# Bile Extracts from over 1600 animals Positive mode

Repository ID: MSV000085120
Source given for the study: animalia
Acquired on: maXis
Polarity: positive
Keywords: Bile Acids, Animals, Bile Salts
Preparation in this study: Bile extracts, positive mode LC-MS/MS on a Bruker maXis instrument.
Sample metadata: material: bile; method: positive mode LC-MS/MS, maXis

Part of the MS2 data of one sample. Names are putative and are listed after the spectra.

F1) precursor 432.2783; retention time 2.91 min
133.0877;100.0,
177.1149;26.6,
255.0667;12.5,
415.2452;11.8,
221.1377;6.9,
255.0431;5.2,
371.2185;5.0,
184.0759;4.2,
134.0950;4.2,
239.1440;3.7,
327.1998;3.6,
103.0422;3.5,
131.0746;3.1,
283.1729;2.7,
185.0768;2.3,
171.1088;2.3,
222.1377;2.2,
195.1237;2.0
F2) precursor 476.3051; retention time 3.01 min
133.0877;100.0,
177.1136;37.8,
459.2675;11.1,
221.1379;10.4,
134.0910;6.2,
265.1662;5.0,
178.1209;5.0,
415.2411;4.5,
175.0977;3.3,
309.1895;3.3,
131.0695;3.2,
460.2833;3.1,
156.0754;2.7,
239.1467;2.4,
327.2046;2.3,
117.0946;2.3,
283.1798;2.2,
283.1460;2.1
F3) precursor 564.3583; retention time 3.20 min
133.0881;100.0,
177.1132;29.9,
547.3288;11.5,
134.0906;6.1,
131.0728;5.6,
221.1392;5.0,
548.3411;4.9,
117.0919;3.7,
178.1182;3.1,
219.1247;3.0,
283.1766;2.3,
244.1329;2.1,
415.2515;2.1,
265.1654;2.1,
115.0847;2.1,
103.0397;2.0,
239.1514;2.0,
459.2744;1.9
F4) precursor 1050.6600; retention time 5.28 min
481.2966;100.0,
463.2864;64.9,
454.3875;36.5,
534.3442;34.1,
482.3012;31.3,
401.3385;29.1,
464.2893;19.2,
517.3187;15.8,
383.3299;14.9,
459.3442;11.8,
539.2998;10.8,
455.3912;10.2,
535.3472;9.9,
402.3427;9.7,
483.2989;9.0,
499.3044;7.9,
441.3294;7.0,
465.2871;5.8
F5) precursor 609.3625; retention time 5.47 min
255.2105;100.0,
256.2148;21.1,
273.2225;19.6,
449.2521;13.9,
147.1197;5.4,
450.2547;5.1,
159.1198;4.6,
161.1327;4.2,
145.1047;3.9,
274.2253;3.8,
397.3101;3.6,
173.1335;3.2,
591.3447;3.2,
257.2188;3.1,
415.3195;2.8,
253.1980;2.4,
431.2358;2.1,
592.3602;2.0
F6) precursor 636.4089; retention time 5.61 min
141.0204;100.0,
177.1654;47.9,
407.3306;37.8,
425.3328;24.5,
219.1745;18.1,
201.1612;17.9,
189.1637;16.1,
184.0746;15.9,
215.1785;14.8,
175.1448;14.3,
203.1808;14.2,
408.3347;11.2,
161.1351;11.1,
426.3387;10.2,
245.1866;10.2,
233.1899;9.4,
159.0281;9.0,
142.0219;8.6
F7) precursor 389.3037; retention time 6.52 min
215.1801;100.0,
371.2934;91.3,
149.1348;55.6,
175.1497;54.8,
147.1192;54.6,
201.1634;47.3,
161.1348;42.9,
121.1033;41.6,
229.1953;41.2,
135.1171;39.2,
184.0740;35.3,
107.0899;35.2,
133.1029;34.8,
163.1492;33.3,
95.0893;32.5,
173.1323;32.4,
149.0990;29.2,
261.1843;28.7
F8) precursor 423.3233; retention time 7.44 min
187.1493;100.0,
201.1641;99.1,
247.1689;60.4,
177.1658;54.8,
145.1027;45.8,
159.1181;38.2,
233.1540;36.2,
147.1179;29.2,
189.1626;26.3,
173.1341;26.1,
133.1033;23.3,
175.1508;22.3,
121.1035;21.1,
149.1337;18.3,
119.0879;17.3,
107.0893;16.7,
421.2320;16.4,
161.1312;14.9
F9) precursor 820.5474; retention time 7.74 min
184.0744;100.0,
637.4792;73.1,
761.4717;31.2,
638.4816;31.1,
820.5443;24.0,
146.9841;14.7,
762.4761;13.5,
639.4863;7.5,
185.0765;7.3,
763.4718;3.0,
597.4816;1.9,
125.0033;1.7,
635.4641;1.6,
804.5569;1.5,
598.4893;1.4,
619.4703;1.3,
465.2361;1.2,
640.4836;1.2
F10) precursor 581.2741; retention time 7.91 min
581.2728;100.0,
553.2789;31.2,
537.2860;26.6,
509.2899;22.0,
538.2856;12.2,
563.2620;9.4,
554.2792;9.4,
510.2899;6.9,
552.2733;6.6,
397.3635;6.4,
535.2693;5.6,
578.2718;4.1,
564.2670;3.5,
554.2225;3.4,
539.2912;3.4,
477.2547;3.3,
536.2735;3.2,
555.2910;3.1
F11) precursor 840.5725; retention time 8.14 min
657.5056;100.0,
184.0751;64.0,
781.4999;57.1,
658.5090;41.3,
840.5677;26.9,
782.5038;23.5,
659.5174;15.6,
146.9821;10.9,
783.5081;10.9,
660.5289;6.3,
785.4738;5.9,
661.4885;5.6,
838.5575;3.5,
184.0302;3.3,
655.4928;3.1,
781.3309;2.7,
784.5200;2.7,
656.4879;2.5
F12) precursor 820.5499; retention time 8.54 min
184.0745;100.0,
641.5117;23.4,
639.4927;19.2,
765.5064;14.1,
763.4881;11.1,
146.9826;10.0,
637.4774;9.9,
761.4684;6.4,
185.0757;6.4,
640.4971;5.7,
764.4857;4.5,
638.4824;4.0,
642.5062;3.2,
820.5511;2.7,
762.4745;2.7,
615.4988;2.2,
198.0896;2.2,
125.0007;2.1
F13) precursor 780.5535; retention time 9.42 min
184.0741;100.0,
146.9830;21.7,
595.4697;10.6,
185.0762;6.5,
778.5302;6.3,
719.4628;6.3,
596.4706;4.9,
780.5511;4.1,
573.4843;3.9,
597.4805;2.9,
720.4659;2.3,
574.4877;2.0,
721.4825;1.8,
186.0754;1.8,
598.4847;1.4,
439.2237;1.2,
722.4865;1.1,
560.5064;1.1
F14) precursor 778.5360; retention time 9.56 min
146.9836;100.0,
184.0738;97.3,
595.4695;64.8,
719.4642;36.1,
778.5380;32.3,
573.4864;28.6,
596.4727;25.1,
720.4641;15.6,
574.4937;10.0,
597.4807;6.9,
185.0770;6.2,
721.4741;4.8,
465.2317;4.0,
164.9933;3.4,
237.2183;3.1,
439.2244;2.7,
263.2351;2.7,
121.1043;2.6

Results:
F1 (432.2783): Ion formula C18H42NO10+; adduct and structure open. Likely class: Organooxygen compounds.
Assigned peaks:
184.0759: C12H10NO+
221.1377: C10H21O5+
F2 (476.3051): Ion formula C20H46NO11+; adduct and structure open. Likely class: Organooxygen compounds.
Assigned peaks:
177.1136: C8H17O4+
221.1379: C10H21O5+
F3 (564.3583): Ion formula C24H54NO13+; adduct and structure open. Likely class: Organooxygen compounds. Estimated probability 0.97.
Assigned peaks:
177.1132: C8H17O4+
221.1392: C10H21O5+
547.3288: C24H51O13+ (loss of NH3)
F4 (1050.6600): C54H100NO14S2+; most likely C27H48O7S as [2M+NH4]+. No structure assigned. Likely class: Steroids and steroid derivatives. This ion alone may not settle the call.
Assigned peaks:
383.3299: C27H43O+
401.3385: C27H45O2+
454.3875: C27H52NO4+
459.3442: C29H47O4+
F5 (609.3625): C33H53O10+; most likely C33H52O10 as [M+H]+. No structure assigned. Likely class: Steroids and steroid derivatives. Estimated probability 0.98.
Assigned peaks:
161.1327: C12H17+
255.2105: C19H27+
273.2225: C19H29O+
449.2521: C25H37O7+ (loss of C8H16O3)
F6 (636.4089): Ion formula C35H58NO9+; adduct and structure open.
Assigned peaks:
159.0281: C6H7O5+
177.1654: C13H21+
184.0746: C12H10NO+
189.1637: C14H21+
203.1808: C15H23+
215.1785: C16H23+
219.1745: C15H23O+
233.1899: C16H25O+
407.3306: C29H43O+
F7 (389.3037): C25H42O4, [M+H-H2O]+, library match (level 2). SMILES COC(=O)CCC(C)C1CCC2C3C(O)CC4CC(O)CCC4(C)C3CCC12C. Compound class: Lipids and lipid-like molecules > Steroids and steroid derivatives.
Assigned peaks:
133.1029: C10H13+
135.1171: C10H15+
163.1492: C12H19+
173.1323: C13H17+
175.1497: C13H19+
201.1634: C15H21+ (loss of C10H20O3)
215.1801: C16H23+ (loss of C9H18O3)
229.1953: C17H25+ (loss of C8H16O3)
261.1843: C17H25O2+ (loss of C8H16O)
371.2934: C25H39O2+ (loss of H2O)
F8 (423.3233): Ion formula C29H43O2+; adduct and structure open.
Assigned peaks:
145.1027: C11H13+
147.1179: C11H15+
149.1337: C11H17+
159.1181: C12H15+
173.1341: C13H17+
187.1493: C14H19+
189.1626: C14H21+
201.1641: C15H21+
233.1540: C15H21O2+ (loss of C14H22)
247.1689: C16H23O2+ (loss of C13H20)
F9 (820.5474): Ion formula C44H80NNaO9P+; adduct and structure open. Likely class: Glycerophospholipids. Estimated probability 0.94.
Assigned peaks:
146.9841: C4H4O4P+
761.4717: C41H71NaO9P+ (loss of C3H9N)
820.5443: C44H80NNaO9P+ (precursor)
F10 (581.2741): C34H37N4O5+; most likely C34H36N4O5 as [M+H]+. No structure assigned. Likely class: Tetrapyrroles and derivatives.
Structure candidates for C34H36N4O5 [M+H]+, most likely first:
C=CC1=C(C)c2cc3nc(c4c5[nH]c(cc6[nH]c(cc1n2)C(C)C6CC)c(C)c5C(=O)OC4=O)C(CCC(=O)OC)C3C (0.25)
C=Cc1c2[nH]c(c1C)C=C1NC(=C3CC(=O)OC(=O)c4c3[nH]c(c4C)C=c3[nH]c(c(C)c3CC)=C2)C(CCC(=O)O)C1C (0.11)
C=Cc1c2[nH]c(c1C)C=C1NC(=C3c4[nH]c(c(C)c4C(=O)C3C(=O)O)C=c3[nH]c(c(C)c3CC)=C2)C(CCC(=O)O)C1C (0.04)
other (0.60)
Assigned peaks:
509.2899: C32H37N4O2+ (loss of C2O3)
535.2693: C33H35N4O3+ (loss of CH2O2)
537.2860: C33H37N4O3+ (loss of CO2)
553.2789: C33H37N4O4+ (loss of CO)
563.2620: C34H35N4O4+ (loss of H2O)
F11 (840.5725): C44H84NNaO10P+; most likely C44H84NO10P as [M+Na]+. No structure assigned. Likely class: Glycerophospholipids.
Assigned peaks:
146.9821: C2H5NaO4P+
781.4999: C41H75NaO10P+ (loss of C3H9N)
840.5677: C44H84NNaO10P+ (precursor)
F12 (820.5499): Ion formula C44H80NNaO9P+; adduct and structure open. Likely class: Glycerophospholipids.
Assigned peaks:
146.9826: C2H5NaO4P+
761.4684: C41H71NaO9P+ (loss of C3H9N)
763.4881: C41H73NaO9P+ (loss of C3H7N)
764.4857: C40H72NNaO9P+ (loss of C4H8)
820.5511: C44H80NNaO9P+ (precursor)
F13 (780.5535): C44H79NO8P+; most likely C44H78NO8P as [M+H]+. No structure assigned. Likely class: Glycerophospholipids.
Assigned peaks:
146.9830: C4H4O4P+
184.0741: C5H15NO4P+
780.5511: C44H79NO8P+ (precursor)
F14 (778.5360): Ion formula C44H77NO8P+; adduct and structure open. Likely class: Glycerophospholipids.
Assigned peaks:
146.9836: C4H4O4P+
184.0738: C5H15NO4P+
573.4864: C37H65O4+
574.4937: C33H69NO4P+
719.4642: C41H68O8P+ (loss of C3H9N)
720.4641: C40H67NO8P+ (loss of C4H10)
778.5380: C44H77NO8P+ (precursor)
